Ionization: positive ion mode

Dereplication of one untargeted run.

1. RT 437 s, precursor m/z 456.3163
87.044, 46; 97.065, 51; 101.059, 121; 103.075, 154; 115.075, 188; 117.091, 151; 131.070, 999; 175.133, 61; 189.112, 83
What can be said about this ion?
C21H46NO9+; most likely C21H42O9 as [M+NH4]+. No structure assigned. Likely class: Organooxygen compounds. Confidence 0.94.
Peaks:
  189.112 C9H17O4+
  175.133 C9H19O3+
  131.070 C6H11O3+
  117.091 C6H13O2+
  115.075 C6H11O2+
  103.075 C5H11O2+
  101.059 C5H9O2+
  97.065 C6H9O+
  87.044 C4H7O2+
Structure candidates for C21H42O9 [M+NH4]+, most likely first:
  CC(O)COC(C)COC(C)COC(C)COC(C)COC(C)COC(C)C(=O)O (in silico): 0.19
  CC(O)COC(C)COC(C)COC(C)COC(C)COC(C)COCCC(=O)O: 0.08
  none of these: 0.73

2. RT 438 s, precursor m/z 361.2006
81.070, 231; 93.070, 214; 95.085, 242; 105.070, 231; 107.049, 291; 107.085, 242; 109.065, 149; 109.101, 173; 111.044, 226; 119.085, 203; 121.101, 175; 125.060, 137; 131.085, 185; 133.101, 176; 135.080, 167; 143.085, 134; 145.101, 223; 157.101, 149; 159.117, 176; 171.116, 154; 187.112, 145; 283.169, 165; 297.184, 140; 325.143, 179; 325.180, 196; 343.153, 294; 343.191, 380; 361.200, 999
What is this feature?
Composition C21H29O5+; not identified further. Confidence 1.00.
Peaks:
  361.200 C21H29O5+ precursor
  343.191 C21H27O4+ (loss of H2O)
  325.180 C21H25O3+ (loss of 2 H2O)
  297.184 C20H25O2+ (loss of CH2O2 + H2O)
  283.169 C19H23O2+ (loss of C2H6O3)
  187.112 C13H15O+
  171.116 C13H15+
  157.101 C12H13+
  143.085 C11H11+
  135.080 C9H11O+
  131.085 C10H11+
  125.060 C7H9O2+
  119.085 C9H11+
  111.044 C6H7O2+
  109.101 C8H13+
  109.065 C7H9O+
  107.085 C8H11+
  107.049 C7H7O+
  105.070 C8H9+
  95.085 C7H11+
  93.070 C7H9+
  81.070 C6H9+

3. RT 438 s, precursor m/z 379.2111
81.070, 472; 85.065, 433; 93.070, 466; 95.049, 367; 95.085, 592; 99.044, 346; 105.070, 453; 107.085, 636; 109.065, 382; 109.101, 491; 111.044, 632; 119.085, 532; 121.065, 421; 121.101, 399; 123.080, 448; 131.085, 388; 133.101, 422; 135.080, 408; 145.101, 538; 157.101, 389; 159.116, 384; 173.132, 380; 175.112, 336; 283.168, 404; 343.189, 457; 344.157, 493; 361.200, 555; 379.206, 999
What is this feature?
Unknown.

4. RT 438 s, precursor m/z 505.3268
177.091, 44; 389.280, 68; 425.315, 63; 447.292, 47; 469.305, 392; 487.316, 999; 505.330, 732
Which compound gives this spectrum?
No confident match or formula.

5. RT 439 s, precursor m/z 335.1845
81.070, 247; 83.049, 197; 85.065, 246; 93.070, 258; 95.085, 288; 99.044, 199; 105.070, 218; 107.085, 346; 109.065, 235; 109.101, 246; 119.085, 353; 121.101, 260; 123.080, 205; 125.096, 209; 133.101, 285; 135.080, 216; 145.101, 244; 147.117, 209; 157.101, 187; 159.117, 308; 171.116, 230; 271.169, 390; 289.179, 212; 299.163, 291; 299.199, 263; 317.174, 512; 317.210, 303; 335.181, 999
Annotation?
Unassigned.
